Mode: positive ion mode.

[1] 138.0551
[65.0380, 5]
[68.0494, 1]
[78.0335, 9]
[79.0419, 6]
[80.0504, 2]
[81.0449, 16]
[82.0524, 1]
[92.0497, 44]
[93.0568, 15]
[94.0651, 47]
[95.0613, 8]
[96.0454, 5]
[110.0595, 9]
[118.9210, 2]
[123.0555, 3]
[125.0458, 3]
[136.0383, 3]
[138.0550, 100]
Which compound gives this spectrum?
The ion is C7H8NO2+. Confidence 1.00. tR 15 s.
Peak assignments: m/z 65.0380 C5H5+ loss of C2H3NO2; m/z 78.0335 C5H4N+ loss of C2H4O2; m/z 80.0504 C5H6N+ loss of C2H2O2; m/z 92.0497 C6H6N+ loss of CH2O2; m/z 94.0651 C6H8N+ loss of CO2; m/z 96.0454 C5H6NO+ loss of C2H2O; m/z 110.0595 C6H8NO+ loss of CO; m/z 138.0550 C7H8NO2+ precursor

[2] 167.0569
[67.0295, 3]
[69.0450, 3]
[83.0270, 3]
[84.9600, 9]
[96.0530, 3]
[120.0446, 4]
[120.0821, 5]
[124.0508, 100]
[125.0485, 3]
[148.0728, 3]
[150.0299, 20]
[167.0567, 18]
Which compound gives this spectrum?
Ion C6H7N4O2+, likely [M+H]+ of C6H6N4O2; structure open. Likely class: Imidazopyrimidines. Confidence 0.97. tR 33 s.
Peak assignments: m/z 124.0508 C5H6N3O+ loss of HNCO; m/z 150.0299 C6H4N3O2+ loss of NH3; m/z 167.0567 C6H7N4O2+ precursor
Possible structures for C6H6N4O2 [M+H]+ (probability): 7-methylxanthine, Cn1cnc2nc(O)nc(O)c21 (47%); 3-Methylxanthine, Cn1c(=O)[nH]c(=O)c2[nH]cnc21 (7%); 9-Methylxanthine, Cn1cnc2c(=O)[nH]c(=O)[nH]c21 (4%); not listed (42%)

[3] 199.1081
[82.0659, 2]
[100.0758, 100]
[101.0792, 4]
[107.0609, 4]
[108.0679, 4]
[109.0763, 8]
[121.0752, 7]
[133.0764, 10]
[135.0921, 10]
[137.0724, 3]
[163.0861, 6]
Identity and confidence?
Ion C9H15N2O3+, likely [M+H]+ of C9H14N2O3; structure open. Confidence 0.79. tR 41 s.
Peak assignments: m/z 100.0758 C5H10NO+ loss of C4H5NO2; m/z 109.0763 C6H9N2+ loss of C3H6O3; m/z 121.0752 C7H9N2+ loss of C2H6O3; m/z 133.0764 C8H9N2+ loss of CH6O3; m/z 135.0921 C8H11N2+ loss of CH2O2 + H2O; m/z 163.0861 C9H11N2O+ loss of 2 H2O

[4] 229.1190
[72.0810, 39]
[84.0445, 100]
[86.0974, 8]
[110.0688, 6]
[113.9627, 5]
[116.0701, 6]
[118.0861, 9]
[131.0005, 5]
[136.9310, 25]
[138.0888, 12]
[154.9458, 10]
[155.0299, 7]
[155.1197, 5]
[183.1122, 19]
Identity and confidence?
Ion C10H17N2O4+, likely [M+H]+ of C10H16N2O4; structure open. Confidence 0.81. tR 84 s.
Peak assignments: m/z 72.0810 C4H10N+ loss of C6H7NO4; m/z 84.0445 C4H6NO+ loss of C6H11NO3; m/z 86.0974 C5H12N+ loss of C5H5NO4; m/z 116.0701 C5H10NO2+ loss of C5H7NO2; m/z 118.0861 C5H12NO2+ loss of C5H5NO2; m/z 183.1122 C9H15N2O2+ loss of CH2O2
Possible structures (probability): Pyroglutamylvaline, CC(C)C(NC(=O)C1CCC(=O)N1)C(=O)O as [M+H]+ (8%); H-glu-val-oh, CC(C)C(NC(=O)C(N)CCC(=O)O)C(=O)O as [M+H-H2O]+ (5%); not listed (87%)

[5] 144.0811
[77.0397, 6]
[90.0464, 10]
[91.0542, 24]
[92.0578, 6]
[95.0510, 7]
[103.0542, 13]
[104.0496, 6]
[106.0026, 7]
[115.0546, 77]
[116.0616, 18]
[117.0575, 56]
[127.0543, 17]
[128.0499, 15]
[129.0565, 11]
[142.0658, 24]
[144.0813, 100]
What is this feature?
The ion is C10H10N+. Confidence 1.00. tR 98 s.
Peak assignments: m/z 77.0397 C6H5+ loss of C4H5N; m/z 91.0542 C7H7+ loss of C3H3N; m/z 103.0542 C8H7+ loss of C2H3N; m/z 104.0496 C7H6N+ loss of C3H4; m/z 115.0546 C9H7+ loss of CH3N; m/z 127.0543 C10H7+ loss of NH3; m/z 128.0499 C9H6N+ loss of CH4; m/z 144.0813 C10H10N+ precursor

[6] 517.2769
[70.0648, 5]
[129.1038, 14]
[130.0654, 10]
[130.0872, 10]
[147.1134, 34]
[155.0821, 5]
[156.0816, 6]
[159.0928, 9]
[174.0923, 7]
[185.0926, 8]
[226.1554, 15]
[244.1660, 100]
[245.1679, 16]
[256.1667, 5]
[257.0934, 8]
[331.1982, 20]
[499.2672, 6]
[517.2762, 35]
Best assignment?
Ion C25H37N6O6+, likely [M+H]+ of C25H36N6O6; structure open. Likely class: Polypeptides. Confidence 0.98. tR 118 s.
Peak assignments: m/z 70.0648 C4H8N+; m/z 129.1038 C6H13N2O+; m/z 130.0654 C9H8N+; m/z 130.0872 C6H12NO2+; m/z 147.1134 C6H15N2O2+; m/z 155.0821 C7H11N2O2+; m/z 156.0816 C11H10N+; m/z 159.0928 C10H11N2+; m/z 174.0923 C11H12NO+; m/z 185.0926 C8H13N2O3+; m/z 226.1554 C11H20N3O2+; m/z 244.1660 C11H22N3O3+; m/z 256.1667 C12H22N3O3+; m/z 257.0934 C14H13N2O3+; m/z 331.1982 C14H27N4O5+ loss of C11H10N2O; m/z 499.2672 C25H35N6O5+ loss of H2O; m/z 517.2762 C25H37N6O6+ precursor
Possible structures for C25H36N6O6 [M+H]+ (probability): NCCCCC(NC(=O)C1CCCN1C(=O)C(CO)NC(=O)C(N)Cc1c[nH]c2ccccc12)C(=O)O (in silico) (22%); not listed (78%)

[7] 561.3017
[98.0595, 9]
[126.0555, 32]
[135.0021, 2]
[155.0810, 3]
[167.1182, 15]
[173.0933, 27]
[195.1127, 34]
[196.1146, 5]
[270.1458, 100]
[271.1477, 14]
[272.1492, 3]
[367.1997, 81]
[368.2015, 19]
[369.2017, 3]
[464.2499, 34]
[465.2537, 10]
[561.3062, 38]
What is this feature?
Ion C27H41N6O7+, likely [M+H]+ of C27H40N6O7; structure open. Likely class: Polypeptides. Confidence 0.96. tR 127 s.
Peak assignments: m/z 98.0595 C5H8NO+; m/z 126.0555 C6H8NO2+; m/z 167.1182 C9H15N2O+; m/z 173.0933 C7H13N2O3+; m/z 195.1127 C10H15N2O2+; m/z 270.1458 C12H20N3O4+; m/z 464.2499 C22H34N5O6+ loss of C5H7NO; m/z 561.3062 C27H41N6O7+ precursor
Possible structures for C27H40N6O7 [M+H]+ (probability): O=C(O)CNC(=O)C1CCCN1C(=O)C1CCCN1C(=O)C1CCCN1C(=O)C1CCCN1C(=O)C1CCCN1 (in silico) (20%); O=C(O)C1CCCN1C(=O)CNC(=O)C1CCCN1C(=O)C1CCCN1C(=O)C1CCCN1C(=O)C1CCCN1 (in silico) (3%); not listed (77%)

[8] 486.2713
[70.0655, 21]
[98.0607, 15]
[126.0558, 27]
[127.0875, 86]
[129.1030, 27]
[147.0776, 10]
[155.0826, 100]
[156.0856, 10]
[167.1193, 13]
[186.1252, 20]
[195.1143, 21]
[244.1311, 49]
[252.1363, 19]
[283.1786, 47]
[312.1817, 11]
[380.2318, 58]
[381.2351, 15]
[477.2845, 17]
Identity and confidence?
The ion is C25H36N5O5+. This ion alone may not settle the call. Confidence 0.91. tR 147 s.
Peak assignments: m/z 70.0655 C4H8N+; m/z 98.0607 C5H8NO+; m/z 126.0558 C6H8NO2+; m/z 127.0875 C6H11N2O+; m/z 129.1030 C6H13N2O+; m/z 147.0776 C5H11N2O3+; m/z 155.0826 C7H11N2O2+; m/z 167.1193 C9H15N2O+; m/z 195.1143 C10H15N2O2+

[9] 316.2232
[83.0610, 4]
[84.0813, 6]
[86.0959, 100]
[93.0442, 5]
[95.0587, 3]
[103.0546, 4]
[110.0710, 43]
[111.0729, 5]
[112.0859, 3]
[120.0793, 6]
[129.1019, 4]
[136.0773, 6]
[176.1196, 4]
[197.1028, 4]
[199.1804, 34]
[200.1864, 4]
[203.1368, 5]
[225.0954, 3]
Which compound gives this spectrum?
Ion C15H30N3O4+, likely [M+H]+ of C15H29N3O4; structure open. Confidence 0.95. tR 157 s.
Peak assignments: m/z 84.0813 C5H10N+; m/z 86.0959 C5H12N+; m/z 93.0442 C5H5N2+; m/z 110.0710 C5H8N3+; m/z 136.0773 C8H10NO+ loss of C7H20N2O3; m/z 199.1804 C11H23N2O+ loss of C4H7NO3
Possible structures for C15H29N3O4 [M+H]+ (probability): Leu-Leu-Ala, CC(C)CC(N)C(=O)NC(CC(C)C)C(=O)NC(C)C(=O)O (6%); Leu-Ala-Leu, CC(C)CC(N)C(=O)NC(C)C(=O)NC(CC(C)C)C(=O)O (5%); Leu-Ile-Ala, CCC(C)C(NC(=O)C(N)CC(C)C)C(=O)NC(C)C(=O)O (4%); not listed (85%)

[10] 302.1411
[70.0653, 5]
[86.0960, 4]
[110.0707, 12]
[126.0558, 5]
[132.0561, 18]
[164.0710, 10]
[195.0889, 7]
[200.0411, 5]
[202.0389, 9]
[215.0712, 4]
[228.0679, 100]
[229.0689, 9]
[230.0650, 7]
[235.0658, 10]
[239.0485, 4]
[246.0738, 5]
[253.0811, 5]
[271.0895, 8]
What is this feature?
Ion C14H24NO4S+, likely [M+H]+ of C14H23NO4S; structure open. Confidence 0.93. tR 159 s.
Peak assignments: m/z 70.0653 C4H8N+; m/z 86.0960 C5H12N+; m/z 126.0558 C6H8NO2+ loss of C8H16O2S; m/z 164.0710 C9H10NO2+ loss of C5H14O2S; m/z 228.0679 C10H14NO3S+ loss of C4H10O
Possible structures for C14H23NO4S [M+H]+ (probability): Sulfonterol, CC(C)(C)NCC(O)c1ccc(O)c(CS(C)(=O)=O)c1 (38%); CC(NC(C)(C)C)C(O)c1ccc(O)c(S(C)(=O)=O)c1 (in silico) (9%); not listed (53%)

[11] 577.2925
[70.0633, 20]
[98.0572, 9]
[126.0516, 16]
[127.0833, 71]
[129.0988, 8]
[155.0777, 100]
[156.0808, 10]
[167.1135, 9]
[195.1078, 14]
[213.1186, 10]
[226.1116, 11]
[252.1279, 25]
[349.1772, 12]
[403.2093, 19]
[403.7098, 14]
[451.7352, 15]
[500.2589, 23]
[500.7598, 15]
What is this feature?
Not annotated. tR 163 s.

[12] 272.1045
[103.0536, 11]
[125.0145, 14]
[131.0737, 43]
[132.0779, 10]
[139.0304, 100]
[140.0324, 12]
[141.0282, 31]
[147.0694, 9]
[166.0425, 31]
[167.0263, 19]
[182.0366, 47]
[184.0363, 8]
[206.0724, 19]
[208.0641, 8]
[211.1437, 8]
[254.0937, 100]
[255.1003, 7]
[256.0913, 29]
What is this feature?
Ion C13H19ClNO3+, likely [M+H]+ of C13H18ClNO3; structure open. Confidence 0.98. tR 181 s.
Peak assignments: m/z 103.0536 C8H7+ loss of C5H12ClNO3; m/z 125.0145 C7H6Cl+ loss of C6H13NO3; m/z 139.0304 C8H8Cl+ loss of C5H11NO3; m/z 166.0425 C9H9ClN+ loss of C4H10O3; m/z 167.0263 C9H8ClO+ loss of C4H11NO2; m/z 182.0366 C9H9ClNO+ loss of C4H10O2; m/z 206.0724 C12H13ClN+ loss of CH6O3; m/z 254.0937 C13H17ClNO2+ loss of H2O
Possible structures for C13H18ClNO3 [M+H]+ (probability): 2-(3-chlorophenyl)-4-hydroxy-3,5,5-trimethylmorpholin-2-ol, CC1N(O)C(C)(C)COC1(O)c1cccc(Cl)c1 (13%); CC(NC(C)(CO)CO)C(=O)c1cccc(Cl)c1 (in silico) (4%); not listed (83%)

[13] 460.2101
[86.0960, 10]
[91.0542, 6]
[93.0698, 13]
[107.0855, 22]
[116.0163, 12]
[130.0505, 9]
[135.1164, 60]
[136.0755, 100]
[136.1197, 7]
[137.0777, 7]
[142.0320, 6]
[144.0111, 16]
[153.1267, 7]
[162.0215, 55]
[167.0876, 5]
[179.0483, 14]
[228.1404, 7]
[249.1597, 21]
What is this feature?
The ion is C20H34N3O7S+. Likely class: Carboxylic acids and derivatives. Confidence 0.93. tR 188 s.
Peak assignments: m/z 86.0960 C5H12N+; m/z 91.0542 C7H7+; m/z 93.0698 C7H9+; m/z 107.0855 C8H11+; m/z 116.0163 C4H6NOS+; m/z 130.0505 C5H8NO3+; m/z 135.1164 C10H15+; m/z 136.0755 C8H10NO+; m/z 142.0320 C6H8NOS+; m/z 144.0111 C5H6NO2S+; m/z 153.1267 C10H17O+; m/z 162.0215 C5H8NO3S+; m/z 167.0876 C10H15S+; m/z 249.1597 C14H21N2O2+

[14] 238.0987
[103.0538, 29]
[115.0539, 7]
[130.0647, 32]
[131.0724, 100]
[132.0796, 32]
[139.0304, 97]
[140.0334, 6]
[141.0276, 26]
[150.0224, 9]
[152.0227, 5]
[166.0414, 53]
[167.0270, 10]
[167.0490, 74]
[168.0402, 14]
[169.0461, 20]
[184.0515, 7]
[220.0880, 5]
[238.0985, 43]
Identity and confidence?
The ion is C13H17ClNO+. Confidence 1.00. tR 193 s.
Peak assignments: m/z 103.0538 C8H7+ loss of C5H10ClNO; m/z 115.0539 C9H7+ loss of C4H10ClNO; m/z 130.0647 C9H8N+ loss of C4H9ClO; m/z 132.0796 C9H10N+ loss of C4H7ClO; m/z 139.0304 C8H8Cl+ loss of C5H9NO; m/z 166.0414 C9H9ClN+ loss of C4H8O; m/z 167.0270 C9H8ClO+ loss of C4H9N; m/z 184.0515 C9H11ClNO+ loss of C4H6; m/z 220.0880 C13H15ClN+ loss of H2O; m/z 238.0985 C13H17ClNO+ precursor

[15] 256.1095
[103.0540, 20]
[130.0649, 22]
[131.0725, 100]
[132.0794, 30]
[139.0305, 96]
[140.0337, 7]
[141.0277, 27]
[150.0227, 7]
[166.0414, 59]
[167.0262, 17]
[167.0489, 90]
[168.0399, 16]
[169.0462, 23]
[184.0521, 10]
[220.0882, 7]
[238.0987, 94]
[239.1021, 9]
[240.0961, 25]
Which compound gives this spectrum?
[M+H]+ of C13H18ClNO2. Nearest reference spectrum Radafaxine, CC1NC(C)(C)COC1(O)c1cccc(Cl)c1; the fit is partial, so an isomer is as likely. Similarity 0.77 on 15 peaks. tR 194 s.
Peak assignments: m/z 103.0540 C8H7+ loss of C5H12ClNO2; m/z 130.0649 C9H8N+ loss of C4H11ClO2; m/z 132.0794 C9H10N+ loss of C4H9ClO2; m/z 139.0305 C8H8Cl+ loss of C5H11NO2; m/z 166.0414 C9H9ClN+ loss of C4H10O2; m/z 167.0262 C9H8ClO+ loss of C4H11NO; m/z 184.0521 C9H11ClNO+ loss of C4H8O; m/z 220.0882 C13H15ClN+ loss of 2 H2O; m/z 238.0987 C13H17ClNO+ loss of H2O

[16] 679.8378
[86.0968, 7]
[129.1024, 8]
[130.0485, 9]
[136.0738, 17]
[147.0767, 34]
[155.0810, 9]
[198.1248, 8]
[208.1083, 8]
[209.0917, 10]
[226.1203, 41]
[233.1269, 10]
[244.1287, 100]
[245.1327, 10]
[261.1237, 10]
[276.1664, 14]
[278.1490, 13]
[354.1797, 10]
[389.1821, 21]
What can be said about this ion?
No confident match or formula. tR 202 s.

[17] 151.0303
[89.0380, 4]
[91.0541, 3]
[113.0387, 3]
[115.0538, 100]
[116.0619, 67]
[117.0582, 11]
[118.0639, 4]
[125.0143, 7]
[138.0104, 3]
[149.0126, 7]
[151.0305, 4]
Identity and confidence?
The ion is C9H8Cl+. Possibly formed in the source. Confidence 0.99. tR 221 s.
Peak assignments: m/z 115.0538 C9H7+ loss of HCl; m/z 125.0143 C7H6Cl+ loss of C2H2; m/z 151.0305 C9H8Cl+ precursor

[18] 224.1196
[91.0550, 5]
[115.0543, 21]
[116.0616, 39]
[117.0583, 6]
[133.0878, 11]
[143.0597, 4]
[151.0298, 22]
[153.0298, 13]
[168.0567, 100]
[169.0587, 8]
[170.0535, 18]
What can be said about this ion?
The ion is C13H19ClN+. Confidence 1.00. tR 221 s.
Peak assignments: m/z 91.0550 C7H7+ loss of C6H12ClN; m/z 115.0543 C9H7+ loss of C4H12ClN; m/z 151.0298 C9H8Cl+ loss of C4H11N; m/z 168.0567 C9H11ClN+ loss of C4H8
Possible structures for C13H20ClNO [M+H-H2O]+ (probability): threo-Dihydrobupropion, CC(NC(C)(C)C)C(O)c1cccc(Cl)c1 (30%); not listed (70%)

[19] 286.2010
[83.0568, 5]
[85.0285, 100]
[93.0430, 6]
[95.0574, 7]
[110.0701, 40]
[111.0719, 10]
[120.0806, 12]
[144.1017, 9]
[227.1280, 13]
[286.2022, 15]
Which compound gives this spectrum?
[M+H]+ of CAR 8:1, C15H27NO4 (rule-based lipid annotation). tR 226 s.
Peak assignments: m/z 85.0285 C4H5O2+; m/z 120.0806 C8H10N+ loss of C7H18O4; m/z 144.1017 C7H14NO2+ loss of C8H14O2; m/z 227.1280 C12H19O4+ loss of C3H9N; m/z 286.2022 C15H28NO4+ precursor

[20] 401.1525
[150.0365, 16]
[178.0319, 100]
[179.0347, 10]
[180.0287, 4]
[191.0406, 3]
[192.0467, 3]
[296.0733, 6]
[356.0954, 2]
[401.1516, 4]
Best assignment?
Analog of Diltiazem (COc1ccc(C2Sc3ccccc3N(CCN(C)C)C(=O)C2OC(C)=O)cc1); mass difference -14.0157, -CH2. So [M+H]+ of C21H24N2O4S. Suggests one CH2 fewer (demethylated form or lower homolog). The scaffold is a hypothesis. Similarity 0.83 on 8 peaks. tR 228 s.
Peak assignments: m/z 150.0365 C8H8NS+; m/z 178.0319 C9H8NOS+; m/z 180.0287 C8H6NO4+; m/z 296.0733 C17H14NO2S+ loss of C4H11NO2; m/z 356.0954 C19H18NO4S+ loss of C2H7N; m/z 401.1516 C21H25N2O4S+ precursor

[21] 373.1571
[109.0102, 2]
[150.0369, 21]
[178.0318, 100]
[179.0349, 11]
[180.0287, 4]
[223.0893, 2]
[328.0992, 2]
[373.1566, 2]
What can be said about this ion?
[M+H]+ of Desacetyldiltiazem (C20H24N2O3S); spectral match. COc1ccc(C2Sc3ccccc3N(CCN(C)C)C(=O)C2O)cc1. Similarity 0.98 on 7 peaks. tR 236 s.
Peak assignments: m/z 150.0369 C8H8NS+; m/z 178.0318 C9H8NOS+ loss of C11H17NO2; m/z 223.0893 C11H15N2OS+ loss of C9H10O2; m/z 328.0992 C18H18NO3S+ loss of C2H7N; m/z 373.1566 C20H25N2O3S+ precursor

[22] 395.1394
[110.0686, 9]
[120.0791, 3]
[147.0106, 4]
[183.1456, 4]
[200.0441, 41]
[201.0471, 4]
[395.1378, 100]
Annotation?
C20H24N2O3S, seen as [M+Na]+; assigned to Desacetyldiltiazem, COc1ccc(C2Sc3ccccc3N(CCN(C)C)C(=O)C2O)cc1. This ion alone may not settle the call. Confidence 0.92. tR 237 s.
Peak assignments: m/z 120.0791 C6H11NNa+; m/z 147.0106 C5H7O3S+; m/z 395.1378 C20H24N2NaO3S+ precursor

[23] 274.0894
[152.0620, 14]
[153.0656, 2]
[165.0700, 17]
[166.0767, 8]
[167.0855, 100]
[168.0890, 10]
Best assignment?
The ion is C15H16NO2S+. Likely class: Benzene and substituted derivatives. Confidence 0.99. tR 247 s.
Peak assignments: m/z 165.0700 C13H9+ loss of C2H7NO2S; m/z 167.0855 C13H11+ loss of C2H5NO2S

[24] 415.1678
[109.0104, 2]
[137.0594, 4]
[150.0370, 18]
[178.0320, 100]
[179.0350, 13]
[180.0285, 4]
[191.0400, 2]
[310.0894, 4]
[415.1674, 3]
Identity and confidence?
[M+H]+, C22H26N2O4S, COc1ccc(C2Sc3ccccc3N(CCN(C)C)C(=O)C2OC(C)=O)cc1, Diltiazem [level 2]. tR 260 s.
Peak assignments: m/z 109.0104 C6H5S+; m/z 137.0594 C8H9O2+; m/z 150.0370 C8H8NS+; m/z 178.0320 C9H8NOS+; m/z 180.0285 C8H6NO4+; m/z 310.0894 C18H16NO2S+ loss of C4H11NO2; m/z 415.1674 C22H27N2O4S+ precursor

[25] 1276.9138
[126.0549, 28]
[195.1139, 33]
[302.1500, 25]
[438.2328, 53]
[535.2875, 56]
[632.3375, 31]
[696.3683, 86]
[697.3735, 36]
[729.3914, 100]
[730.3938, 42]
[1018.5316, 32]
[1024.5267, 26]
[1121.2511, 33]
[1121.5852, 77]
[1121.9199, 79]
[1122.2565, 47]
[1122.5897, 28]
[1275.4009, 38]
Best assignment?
Not annotated. tR 276 s.

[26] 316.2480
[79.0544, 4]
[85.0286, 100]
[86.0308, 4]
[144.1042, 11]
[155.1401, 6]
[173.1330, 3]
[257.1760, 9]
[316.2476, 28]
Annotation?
The ion is C17H34NO4+. Likely class: Fatty Acyls. Confidence 1.00. tR 298 s.
Peak assignments: m/z 85.0286 C4H5O2+; m/z 257.1760 C14H25O4+ loss of C3H9N; m/z 316.2476 C17H34NO4+ precursor

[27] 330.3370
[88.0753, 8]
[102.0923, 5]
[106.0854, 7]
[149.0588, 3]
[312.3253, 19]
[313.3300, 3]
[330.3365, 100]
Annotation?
The ion is C20H44NO2+. Confidence 1.00. tR 387 s.
Peak assignments: m/z 312.3253 C20H42NO+ loss of H2O; m/z 330.3365 C20H44NO2+ precursor

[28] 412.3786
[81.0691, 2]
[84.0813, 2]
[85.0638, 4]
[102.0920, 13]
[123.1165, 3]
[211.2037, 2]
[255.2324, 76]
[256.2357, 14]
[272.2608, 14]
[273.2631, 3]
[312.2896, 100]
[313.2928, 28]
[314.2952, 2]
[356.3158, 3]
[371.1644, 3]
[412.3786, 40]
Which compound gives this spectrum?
Ion C25H50NO3+, likely [M+H]+ of C25H49NO3; structure open. Confidence 0.92. tR 390 s.
Peak assignments: m/z 102.0920 C5H12NO+; m/z 255.2324 C16H31O2+ loss of C9H19NO; m/z 272.2608 C16H34NO2+ loss of C9H16O; m/z 312.2896 C19H38NO2+ loss of C6H12O; m/z 412.3786 C25H50NO3+ precursor
Possible structures for C25H49NO3 [M+H]+ (probability): CCCCCCCCCCCCCC(=O)OCCN1C(C)(C)CC(O)CC1(C)C (in silico) (20%); not listed (80%)

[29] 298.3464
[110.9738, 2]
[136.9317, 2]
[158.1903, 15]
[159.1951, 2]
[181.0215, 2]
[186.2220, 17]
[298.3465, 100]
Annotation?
The ion is C20H44N+. Likely class: Organonitrogen compounds. Confidence 1.00. tR 399 s.
Peak assignments: m/z 158.1903 C10H24N+ loss of C10H20; m/z 186.2220 C12H28N+ loss of C8H16; m/z 298.3465 C20H44N+ precursor

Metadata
Source: Homo sapiens
Instrument: maXis
Material: saliva
Method: Vials
Time: time point 3
Extract: methanol
Data set: SEED - Saliva Metabolomics
Keywords: SEED, Saliva
